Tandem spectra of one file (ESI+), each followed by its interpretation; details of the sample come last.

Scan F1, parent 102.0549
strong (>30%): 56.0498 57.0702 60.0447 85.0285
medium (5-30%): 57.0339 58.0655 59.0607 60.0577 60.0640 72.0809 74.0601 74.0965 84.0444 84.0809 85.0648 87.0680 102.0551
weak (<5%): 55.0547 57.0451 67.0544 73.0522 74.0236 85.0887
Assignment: The ion is C4H8NO2+. Estimated probability 1.00. It comes off at 4.4 min.
Structure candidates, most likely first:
Homoserine lactone, NC1CCOC1=O as [M+H]+: 12%
2-aminobut-3-enoic acid, C=CC(N)C(=O)O as [M+H]+: 6%
4-aminooxolan-2-one, NC1COC(=O)C1 as [M+H]+: 5%
.gamma.-Amino-.beta.-hydroxybutyric acid, NCC(O)CC(=O)O as [M+H-H2O]+: 5%
5-aminooxolan-2-one, NC1CCC(=O)O1 as [M+H]+: 4%
none of these: 68%
Peak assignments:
56.0498: C3H6N+ (loss of CH2O2)
57.0339: C3H5O+ (loss of CH3NO)
58.0655: C3H8N+ (loss of CO2)
60.0447: C2H6NO+ (loss of C2H2O)
74.0236: C2H4NO2+ (loss of C2H4)
74.0601: C3H8NO+ (loss of CO)
84.0444: C4H6NO+ (loss of H2O)
85.0285: C4H5O2+ (loss of NH3)
102.0551: C4H8NO2+ precursor

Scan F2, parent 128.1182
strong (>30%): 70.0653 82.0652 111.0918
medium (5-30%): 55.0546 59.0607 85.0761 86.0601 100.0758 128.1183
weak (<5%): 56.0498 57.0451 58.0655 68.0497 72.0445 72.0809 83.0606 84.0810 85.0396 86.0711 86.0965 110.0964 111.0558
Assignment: C6H14N3+; most likely C6H13N3 as [M+H]+. No structure assigned. Estimated probability 0.89. It comes off at 4.3 min.
Structure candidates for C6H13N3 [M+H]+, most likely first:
2-(2-methyl-4,5-dihydroimidazol-1-yl)ethanamine, CC1=NCCN1CCN: 23%
(2-methyl-1,4,5,6-tetrahydropyrimidin-6-yl)methanamine, CC1=NCCC(CN)N1: 6%
2,6-dimethyl-1,4,5,6-tetrahydropyrimidin-4-amine, CC1=NC(N)CC(C)N1: 4%
none of these: 67%
Peak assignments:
55.0546: C4H7+ (loss of C2H7N3)
57.0451: C2H5N2+ (loss of C4H9N)
58.0655: C3H8N+ (loss of C3H6N2)
59.0607: C2H7N2+ (loss of C4H7N)
70.0653: C4H8N+ (loss of C2H6N2)
82.0652: C5H8N+ (loss of CH6N2)
85.0761: C4H9N2+ (loss of C2H5N)
111.0918: C6H11N2+ (loss of NH3)
128.1183: C6H14N3+ precursor

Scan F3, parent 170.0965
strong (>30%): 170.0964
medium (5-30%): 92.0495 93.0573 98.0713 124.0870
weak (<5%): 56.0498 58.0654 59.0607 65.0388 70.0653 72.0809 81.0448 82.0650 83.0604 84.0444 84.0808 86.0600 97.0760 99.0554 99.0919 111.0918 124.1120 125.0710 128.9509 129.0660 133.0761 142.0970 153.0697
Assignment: The ion is C12H12N+. Estimated probability 1.00. It comes off at 4.3 min.
Peak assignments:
56.0498: C3H6N+ (loss of C9H6)
65.0388: C5H5+ (loss of C7H7N)
70.0653: C4H8N+ (loss of C8H4)
82.0650: C5H8N+ (loss of C7H4)
92.0495: C6H6N+ (loss of C6H6)
93.0573: C6H7N+•
153.0697: C12H9+ (loss of NH3)
170.0964: C12H12N+ precursor

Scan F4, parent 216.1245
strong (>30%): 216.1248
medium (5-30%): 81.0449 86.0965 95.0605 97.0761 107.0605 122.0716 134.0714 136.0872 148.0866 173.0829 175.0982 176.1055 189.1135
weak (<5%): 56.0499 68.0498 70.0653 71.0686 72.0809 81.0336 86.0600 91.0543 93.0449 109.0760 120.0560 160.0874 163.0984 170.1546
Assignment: The ion is C11H14N5+. Estimated probability 1.00. It comes off at 4.4 min.
Peak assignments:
56.0499: C3H6N+ (loss of C8H8N4)
68.0498: C4H6N+ (loss of C7H8N4)
70.0653: C4H8N+ (loss of C7H6N4)
72.0809: C4H10N+ (loss of C7H4N4)
81.0449: C4H5N2+ (loss of C7H9N3)
91.0543: C7H7+ (loss of C4H7N5)
93.0449: C5H5N2+ (loss of C6H9N3)
95.0605: C5H7N2+ (loss of C6H7N3)
97.0761: C5H9N2+ (loss of C6H5N3)
107.0605: C6H7N2+ (loss of C5H7N3)
109.0760: C6H9N2+ (loss of C5H5N3)
120.0560: C6H6N3+ (loss of C5H8N2)
122.0716: C6H8N3+ (loss of C5H6N2)
134.0714: C7H8N3+ (loss of C4H6N2)
136.0872: C7H10N3+ (loss of C4H4N2)
148.0866: C8H10N3+ (loss of C3H4N2)
160.0874: C9H10N3+ (loss of C2H4N2)
163.0984: C8H11N4+ (loss of C3H3N)
173.0829: C9H9N4+ (loss of C2H5N)
175.0982: C9H11N4+ (loss of C2H3N)
176.1055: C9H12N4+•
189.1135: C10H13N4+ (loss of HCN)
216.1248: C11H14N5+ precursor

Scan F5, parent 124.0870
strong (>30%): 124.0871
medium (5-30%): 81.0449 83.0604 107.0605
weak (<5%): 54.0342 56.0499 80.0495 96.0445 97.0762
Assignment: The ion is C6H10N3+. Estimated probability 1.00. It comes off at 4.1 min.
Peak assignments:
54.0342: C3H4N+ (loss of C3H6N2)
56.0499: C3H6N+ (loss of C3H4N2)
80.0495: C5H6N+ (loss of CH4N2)
81.0449: C4H5N2+ (loss of C2H5N)
83.0604: C4H7N2+ (loss of C2H3N)
97.0762: C5H9N2+ (loss of HCN)
107.0605: C6H7N2+ (loss of NH3)
124.0871: C6H10N3+ precursor

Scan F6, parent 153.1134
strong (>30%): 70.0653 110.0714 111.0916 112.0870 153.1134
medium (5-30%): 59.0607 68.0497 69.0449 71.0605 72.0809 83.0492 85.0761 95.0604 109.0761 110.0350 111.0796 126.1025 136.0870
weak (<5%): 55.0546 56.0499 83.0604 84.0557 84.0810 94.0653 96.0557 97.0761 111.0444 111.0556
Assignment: The ion is C7H13N4+. Estimated probability 1.00. It comes off at 4.1 min.
Peak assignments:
59.0607: C2H7N2+ (loss of C5H6N2)
68.0497: C4H6N+ (loss of C3H7N3)
69.0449: C3H5N2+ (loss of C4H8N2)
70.0653: C4H8N+ (loss of C3H5N3)
71.0605: C3H7N2+ (loss of C4H6N2)
72.0809: C4H10N+ (loss of C3H3N3)
83.0604: C4H7N2+ (loss of C3H6N2)
85.0761: C4H9N2+ (loss of C3H4N2)
95.0604: C5H7N2+ (loss of C2H6N2)
109.0761: C6H9N2+ (loss of CH4N2)
110.0714: C5H8N3+ (loss of C2H5N)
111.0916: C6H11N2+ (loss of CH2N2)
112.0870: C5H10N3+ (loss of C2H3N)
126.1025: C6H12N3+ (loss of HCN)
136.0870: C7H10N3+ (loss of NH3)
153.1134: C7H13N4+ precursor

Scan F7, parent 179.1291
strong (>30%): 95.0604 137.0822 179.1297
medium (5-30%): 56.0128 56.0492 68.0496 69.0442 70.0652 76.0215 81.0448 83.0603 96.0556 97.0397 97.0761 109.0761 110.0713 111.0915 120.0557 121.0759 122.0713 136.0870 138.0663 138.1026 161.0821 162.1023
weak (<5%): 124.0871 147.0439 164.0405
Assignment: The ion is C9H15N4+. Estimated probability 1.00. It comes off at 4.3 min.
Peak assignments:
56.0492: C3H6N+ (loss of C6H9N3)
68.0496: C4H6N+ (loss of C5H9N3)
69.0442: C3H5N2+ (loss of C6H10N2)
70.0652: C4H8N+ (loss of C5H7N3)
81.0448: C4H5N2+ (loss of C5H10N2)
83.0603: C4H7N2+ (loss of C5H8N2)
95.0604: C5H7N2+ (loss of C4H8N2)
96.0556: C4H6N3+ (loss of C5H9N)
97.0761: C5H9N2+ (loss of C4H6N2)
109.0761: C6H9N2+ (loss of C3H6N2)
110.0713: C5H8N3+ (loss of C4H7N)
111.0915: C6H11N2+ (loss of C3H4N2)
120.0557: C6H6N3+ (loss of C3H9N)
121.0759: C7H9N2+ (loss of C2H6N2)
122.0713: C6H8N3+ (loss of C3H7N)
124.0871: C6H10N3+ (loss of C3H5N)
136.0870: C7H10N3+ (loss of C2H5N)
137.0822: C6H9N4+ (loss of C3H6)
138.1026: C7H12N3+ (loss of C2H3N)
162.1023: C9H12N3+ (loss of NH3)
179.1297: C9H15N4+ precursor

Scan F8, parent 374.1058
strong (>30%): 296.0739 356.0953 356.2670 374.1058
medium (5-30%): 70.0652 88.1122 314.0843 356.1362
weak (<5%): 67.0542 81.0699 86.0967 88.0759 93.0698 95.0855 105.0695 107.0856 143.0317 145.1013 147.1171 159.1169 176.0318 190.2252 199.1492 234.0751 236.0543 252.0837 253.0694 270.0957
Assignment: C13H21NNaO10+; most likely C13H21NO10 as [M+Na]+. No structure assigned. Estimated probability 0.95. It comes off at 4.0 min.
Structure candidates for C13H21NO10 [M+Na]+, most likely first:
N-Acetyl-9-O-acetylneuraminic acid, CC(=O)NC1C(O)CC(O)(C(=O)O)OC1C(O)C(O)COC(C)=O: 12%
CC(=O)NC1C(OC(C)=O)CC(O)(C(=O)O)OC1C(O)C(O)CO: 12%
7-O-Acetyl-N-acetylneuraminic acid, CC(=O)NC1C(O)CC(O)(C(=O)O)OC1C(OC(C)=O)C(O)CO: 8%
CC(=O)N(C(C)=O)C1C(O)CC(O)(C(=O)O)OC1C(O)C(O)CO: 4%
CC(=O)NC1C(O)CC(O)(C(=O)O)OC1C(O)C(CO)OC(C)=O: 3%
none of these: 61%
Peak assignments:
67.0542: C5H7+
70.0652: C4H8N+
81.0699: C6H9+
86.0967: C5H12N+
88.0759: C4H10NO+
88.1122: C5H14N+
93.0698: C7H9+
95.0855: C7H11+
143.0317: C4H8NaO4+
145.1013: C11H13+
176.0318: C7H7NNaO3+ (loss of C6H14O7)
252.0837: C10H15NNaO5+ (loss of C3H6O5)
253.0694: C10H14NaO6+ (loss of C3H7NO4)
270.0957: C10H17NNaO6+ (loss of C3H4O4)
296.0739: C11H15NNaO7+ (loss of C2H6O3)
314.0843: C11H17NNaO8+ (loss of C2H4O2)
356.0953: C13H19NNaO9+ (loss of H2O)
374.1058: C13H21NNaO10+ precursor

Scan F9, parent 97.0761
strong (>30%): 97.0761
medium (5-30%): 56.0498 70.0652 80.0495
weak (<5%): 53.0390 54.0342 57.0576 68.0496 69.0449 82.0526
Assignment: The ion is C5H9N2+. Estimated probability 1.00. It comes off at 4.2 min.
Peak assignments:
54.0342: C3H4N+ (loss of C2H5N)
56.0498: C3H6N+ (loss of C2H3N)
68.0496: C4H6N+ (loss of CH3N)
69.0449: C3H5N2+ (loss of C2H4)
70.0652: C4H8N+ (loss of HCN)
80.0495: C5H6N+ (loss of NH3)
97.0761: C5H9N2+ precursor

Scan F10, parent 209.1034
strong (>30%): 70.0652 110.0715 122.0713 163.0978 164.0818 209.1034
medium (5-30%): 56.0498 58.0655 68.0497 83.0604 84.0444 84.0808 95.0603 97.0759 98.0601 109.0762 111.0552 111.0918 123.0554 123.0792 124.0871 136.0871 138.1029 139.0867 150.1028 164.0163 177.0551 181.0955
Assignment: The ion is C9H13N4O2+. Estimated probability 0.99. It comes off at 4.3 min.
Structure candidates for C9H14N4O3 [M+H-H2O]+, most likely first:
Carnosine, NCCC(=O)NC(Cc1cnc[nH]1)C(=O)O: 22%
none of these: 78%
Peak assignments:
56.0498: C3H6N+ (loss of C6H7N3O2)
58.0655: C3H8N+ (loss of C6H5N3O2)
68.0497: C4H6N+ (loss of C5H7N3O2)
70.0652: C4H8N+ (loss of C5H5N3O2)
83.0604: C4H7N2+ (loss of C5H6N2O2)
84.0444: C4H6NO+ (loss of C5H7N3O)
84.0808: C5H10N+ (loss of C4H3N3O2)
95.0603: C5H7N2+ (loss of C4H6N2O2)
97.0759: C5H9N2+ (loss of C4H4N2O2)
98.0601: C5H8NO+ (loss of C4H5N3O)
109.0762: C6H9N2+ (loss of C3H4N2O2)
110.0715: C5H8N3+ (loss of C4H5NO2)
111.0552: C5H7N2O+ (loss of C4H6N2O)
111.0918: C6H11N2+ (loss of C3H2N2O2)
122.0713: C6H8N3+ (loss of C3H5NO2)
123.0554: C6H7N2O+ (loss of C3H6N2O)
123.0792: C6H9N3+•
124.0871: C6H10N3+ (loss of C3H3NO2)
136.0871: C7H10N3+ (loss of C2H3NO2)
138.1029: C7H12N3+ (loss of C2HNO2)
139.0867: C7H11N2O+ (loss of C2H2N2O)
150.1028: C8H12N3+ (loss of CHNO2)
163.0978: C8H11N4+ (loss of CH2O2)
164.0818: C8H10N3O+ (loss of CH3NO)
209.1034: C9H13N4O2+ precursor

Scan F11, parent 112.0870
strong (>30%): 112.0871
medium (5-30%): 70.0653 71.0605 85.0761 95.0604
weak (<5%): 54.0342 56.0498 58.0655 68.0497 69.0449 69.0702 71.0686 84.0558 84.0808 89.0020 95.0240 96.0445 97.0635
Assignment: The ion is C5H10N3+. Estimated probability 1.00. It comes off at 4.1 min.
Peak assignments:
54.0342: C3H4N+ (loss of C2H6N2)
56.0498: C3H6N+ (loss of C2H4N2)
58.0655: C3H8N+ (loss of C2H2N2)
68.0497: C4H6N+ (loss of CH4N2)
69.0449: C3H5N2+ (loss of C2H5N)
70.0653: C4H8N+ (loss of CH2N2)
71.0605: C3H7N2+ (loss of C2H3N)
84.0558: C3H6N3+ (loss of C2H4)
85.0761: C4H9N2+ (loss of HCN)
95.0604: C5H7N2+ (loss of NH3)
112.0871: C5H10N3+ precursor

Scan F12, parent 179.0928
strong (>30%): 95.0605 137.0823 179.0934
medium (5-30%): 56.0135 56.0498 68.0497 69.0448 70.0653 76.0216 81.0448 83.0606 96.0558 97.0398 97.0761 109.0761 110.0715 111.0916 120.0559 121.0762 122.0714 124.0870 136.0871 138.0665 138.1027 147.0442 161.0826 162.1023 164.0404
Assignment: The ion is C8H11N4O+. Estimated probability 0.97. It comes off at 4.1 min.
Peak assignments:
56.0135: C2H2NO+ (loss of C6H9N3)
56.0498: C3H6N+ (loss of C5H5N3O)
68.0497: C4H6N+ (loss of C4H5N3O)
69.0448: C3H5N2+ (loss of C5H6N2O)
70.0653: C4H8N+ (loss of C4H3N3O)
81.0448: C4H5N2+ (loss of C4H6N2O)
83.0606: C4H7N2+ (loss of C4H4N2O)
95.0605: C5H7N2+ (loss of C3H4N2O)
96.0558: C4H6N3+ (loss of C4H5NO)
97.0398: C4H5N2O+ (loss of C4H6N2)
97.0761: C5H9N2+ (loss of C3H2N2O)
109.0761: C6H9N2+ (loss of C2H2N2O)
110.0715: C5H8N3+ (loss of C3H3NO)
111.0916: C6H11N2+ (loss of C2N2O)
120.0559: C6H6N3+ (loss of C2H5NO)
121.0762: C7H9N2+ (loss of CH2N2O)
122.0714: C6H8N3+ (loss of C2H3NO)
124.0870: C6H10N3+ (loss of C2HNO)
136.0871: C7H10N3+ (loss of HNCO)
137.0823: C6H9N4+ (loss of C2H2O)
138.0665: C6H8N3O+ (loss of C2H3N)
161.0826: C8H9N4+ (loss of H2O)
179.0934: C8H11N4O+ precursor

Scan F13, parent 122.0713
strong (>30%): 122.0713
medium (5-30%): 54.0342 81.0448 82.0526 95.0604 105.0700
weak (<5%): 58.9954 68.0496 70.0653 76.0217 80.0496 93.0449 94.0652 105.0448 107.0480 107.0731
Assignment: The ion is C6H8N3+. Estimated probability 1.00. It comes off at 4.1 min.
Peak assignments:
54.0342: C3H4N+ (loss of C3H4N2)
68.0496: C4H6N+ (loss of C2H2N2)
80.0496: C5H6N+ (loss of CH2N2)
81.0448: C4H5N2+ (loss of C2H3N)
93.0449: C5H5N2+ (loss of CH3N)
95.0604: C5H7N2+ (loss of HCN)
105.0448: C6H5N2+ (loss of NH3)
122.0713: C6H8N3+ precursor

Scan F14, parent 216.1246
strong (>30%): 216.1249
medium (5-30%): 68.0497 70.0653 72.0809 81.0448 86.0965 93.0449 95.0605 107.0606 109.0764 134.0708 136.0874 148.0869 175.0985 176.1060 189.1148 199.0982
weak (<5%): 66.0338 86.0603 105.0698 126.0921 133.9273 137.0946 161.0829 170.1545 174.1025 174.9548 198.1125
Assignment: The ion is C11H14N5+. Estimated probability 0.93. It comes off at 4.0 min.
Peak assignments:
66.0338: C4H4N+ (loss of C7H10N4)
68.0497: C4H6N+ (loss of C7H8N4)
70.0653: C4H8N+ (loss of C7H6N4)
72.0809: C4H10N+ (loss of C7H4N4)
81.0448: C4H5N2+ (loss of C7H9N3)
93.0449: C5H5N2+ (loss of C6H9N3)
95.0605: C5H7N2+ (loss of C6H7N3)
105.0698: C8H9+ (loss of C3H5N5)
107.0606: C6H7N2+ (loss of C5H7N3)
109.0764: C6H9N2+ (loss of C5H5N3)
134.0708: C7H8N3+ (loss of C4H6N2)
136.0874: C7H10N3+ (loss of C4H4N2)
137.0946: C7H11N3+•
148.0869: C8H10N3+ (loss of C3H4N2)
161.0829: C8H9N4+ (loss of C3H5N)
174.1025: C10H12N3+ (loss of CH2N2)
175.0985: C9H11N4+ (loss of C2H3N)
176.1060: C9H12N4+•
199.0982: C11H11N4+ (loss of NH3)
216.1249: C11H14N5+ precursor

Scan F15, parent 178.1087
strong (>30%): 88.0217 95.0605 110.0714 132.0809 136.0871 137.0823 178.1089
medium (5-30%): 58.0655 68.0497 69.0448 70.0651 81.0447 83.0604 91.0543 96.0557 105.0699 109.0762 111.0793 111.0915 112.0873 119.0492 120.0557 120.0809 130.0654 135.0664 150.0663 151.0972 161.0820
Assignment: The ion is C8H12N5+. Estimated probability 1.00. It comes off at 4.0 min.
Peak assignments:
58.0655: C3H8N+ (loss of C5H4N4)
68.0497: C4H6N+ (loss of C4H6N4)
69.0448: C3H5N2+ (loss of C5H7N3)
70.0651: C4H8N+ (loss of C4H4N4)
81.0447: C4H5N2+ (loss of C4H7N3)
83.0604: C4H7N2+ (loss of C4H5N3)
95.0605: C5H7N2+ (loss of C3H5N3)
96.0557: C4H6N3+ (loss of C4H6N2)
109.0762: C6H9N2+ (loss of C2H3N3)
110.0714: C5H8N3+ (loss of C3H4N2)
111.0915: C6H11N2+ (loss of C2HN3)
112.0873: C5H10N3+ (loss of C3H2N2)
120.0557: C6H6N3+ (loss of C2H6N2)
135.0664: C6H7N4+ (loss of C2H5N)
136.0871: C7H10N3+ (loss of CH2N2)
137.0823: C6H9N4+ (loss of C2H3N)
151.0972: C7H11N4+ (loss of HCN)
161.0820: C8H9N4+ (loss of NH3)
178.1089: C8H12N5+ precursor

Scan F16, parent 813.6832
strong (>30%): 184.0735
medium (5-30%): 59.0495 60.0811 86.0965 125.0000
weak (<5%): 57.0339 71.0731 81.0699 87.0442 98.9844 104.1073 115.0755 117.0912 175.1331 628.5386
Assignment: [M+H]+ of SM 42:2;O2, C47H93N2O6P (rule-based lipid annotation). Only the total of carbons and double bonds is known. It comes off at 4.2 min.
Peak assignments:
59.0495: C3H7O+
60.0811: C3H10N+
86.0965: C5H12N+
125.0000: C2H6O4P+
184.0735: C5H15NO4P+

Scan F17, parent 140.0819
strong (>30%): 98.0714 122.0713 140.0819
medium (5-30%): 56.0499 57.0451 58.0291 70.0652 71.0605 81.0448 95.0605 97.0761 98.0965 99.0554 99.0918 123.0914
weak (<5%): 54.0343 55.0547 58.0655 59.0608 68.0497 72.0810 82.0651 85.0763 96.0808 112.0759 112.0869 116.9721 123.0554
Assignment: C6H10N3O+; most likely C6H9N3O as [M+H]+. No structure assigned. Estimated probability 0.85. It comes off at 4.3 min.
Peak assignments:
56.0499: C3H6N+ (loss of C3H4N2O)
57.0451: C2H5N2+ (loss of C4H5NO)
58.0291: C2H4NO+ (loss of C4H6N2)
58.0655: C3H8N+ (loss of C3H2N2O)
68.0497: C4H6N+ (loss of C2H4N2O)
70.0652: C4H8N+ (loss of C2H2N2O)
71.0605: C3H7N2+ (loss of C3H3NO)
81.0448: C4H5N2+ (loss of C2H5NO)
82.0651: C5H8N+ (loss of CH2N2O)
95.0605: C5H7N2+ (loss of CH3NO)
97.0761: C5H9N2+ (loss of HNCO)
98.0714: C4H8N3+ (loss of C2H2O)
99.0554: C4H7N2O+ (loss of C2H3N)
112.0869: C5H10N3+ (loss of CO)
122.0713: C6H8N3+ (loss of H2O)
123.0554: C6H7N2O+ (loss of NH3)
140.0819: C6H10N3O+ precursor

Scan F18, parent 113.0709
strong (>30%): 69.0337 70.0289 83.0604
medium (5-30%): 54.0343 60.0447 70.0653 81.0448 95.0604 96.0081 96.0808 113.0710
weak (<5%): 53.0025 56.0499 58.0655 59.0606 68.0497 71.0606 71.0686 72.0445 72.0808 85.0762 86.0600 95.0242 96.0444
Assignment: C5H9N2O+; most likely C5H8N2O as [M+H]+. No structure assigned. Estimated probability 0.73. It comes off at 4.2 min.
Structure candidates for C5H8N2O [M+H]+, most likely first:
2H-pyrimidin-1-ylmethanol, OCN1C=CC=NC1: 13%
none of these: 87%
Peak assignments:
54.0343: C3H4N+ (loss of C2H5NO)
56.0499: C3H6N+ (loss of C2H3NO)
60.0447: C2H6NO+ (loss of C3H3N)
68.0497: C4H6N+ (loss of CH3NO)
69.0337: C4H5O+ (loss of CH4N2)
70.0289: C3H4NO+ (loss of C2H5N)
70.0653: C4H8N+ (loss of HNCO)
81.0448: C4H5N2+ (loss of CH4O)
83.0604: C4H7N2+ (loss of CH2O)
95.0604: C5H7N2+ (loss of H2O)
113.0710: C5H9N2O+ precursor

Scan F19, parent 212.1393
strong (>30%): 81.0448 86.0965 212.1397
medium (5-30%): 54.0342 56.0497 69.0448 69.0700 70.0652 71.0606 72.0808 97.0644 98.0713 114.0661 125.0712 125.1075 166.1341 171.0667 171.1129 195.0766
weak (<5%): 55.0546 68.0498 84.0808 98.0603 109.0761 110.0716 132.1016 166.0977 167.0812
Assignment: C10H18N3O2+; most likely C10H17N3O2 as [M+H]+. No structure assigned. Estimated probability 0.95. It comes off at 4.4 min.
Peak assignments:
54.0342: C3H4N+ (loss of C7H14N2O2)
56.0497: C3H6N+ (loss of C7H12N2O2)
69.0448: C3H5N2+ (loss of C7H13NO2)
69.0700: C5H9+ (loss of C5H9N3O2)
70.0652: C4H8N+ (loss of C6H10N2O2)
71.0606: C3H7N2+ (loss of C7H11NO2)
72.0808: C4H10N+ (loss of C6H8N2O2)
81.0448: C4H5N2+ (loss of C6H13NO2)
86.0965: C5H12N+ (loss of C5H6N2O2)
97.0644: C6H9O+ (loss of C4H9N3O)
98.0713: C4H8N3+ (loss of C6H10O2)
114.0661: C4H8N3O+ (loss of C6H10O)
125.0712: C6H9N2O+ (loss of C4H9NO)
125.1075: C7H13N2+ (loss of C3H5NO2)
166.1341: C9H16N3+ (loss of CH2O2)
171.1129: C8H15N2O2+ (loss of C2H3N)
212.1397: C10H18N3O2+ precursor

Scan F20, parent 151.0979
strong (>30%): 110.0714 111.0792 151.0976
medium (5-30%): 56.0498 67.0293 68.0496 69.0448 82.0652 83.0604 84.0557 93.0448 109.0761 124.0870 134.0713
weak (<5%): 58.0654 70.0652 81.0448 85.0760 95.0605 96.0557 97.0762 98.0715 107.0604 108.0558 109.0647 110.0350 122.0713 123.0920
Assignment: The ion is C7H11N4+. Estimated probability 0.99. It comes off at 4.4 min.
Peak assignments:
56.0498: C3H6N+ (loss of C4H5N3)
58.0654: C3H8N+ (loss of C4H3N3)
67.0293: C3H3N2+ (loss of C4H8N2)
68.0496: C4H6N+ (loss of C3H5N3)
69.0448: C3H5N2+ (loss of C4H6N2)
81.0448: C4H5N2+ (loss of C3H6N2)
82.0652: C5H8N+ (loss of C2H3N3)
83.0604: C4H7N2+ (loss of C3H4N2)
84.0557: C3H6N3+ (loss of C4H5N)
93.0448: C5H5N2+ (loss of C2H6N2)
96.0557: C4H6N3+ (loss of C3H5N)
108.0558: C5H6N3+ (loss of C2H5N)
109.0761: C6H9N2+ (loss of CH2N2)
110.0714: C5H8N3+ (loss of C2H3N)
124.0870: C6H10N3+ (loss of HCN)
134.0713: C7H8N3+ (loss of NH3)
151.0976: C7H11N4+ precursor

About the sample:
Organism: Mus musculus
MS platform: Q Exactive
Preparation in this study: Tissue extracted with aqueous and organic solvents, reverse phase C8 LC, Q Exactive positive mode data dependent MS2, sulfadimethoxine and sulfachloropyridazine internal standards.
Treatment: Trypanosoma cruzi infection
Time: 89 days post infection
Material: small intestine contents
Method: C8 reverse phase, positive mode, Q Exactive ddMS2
Title: Mice GIMap Small-Intestine Positive
Accession: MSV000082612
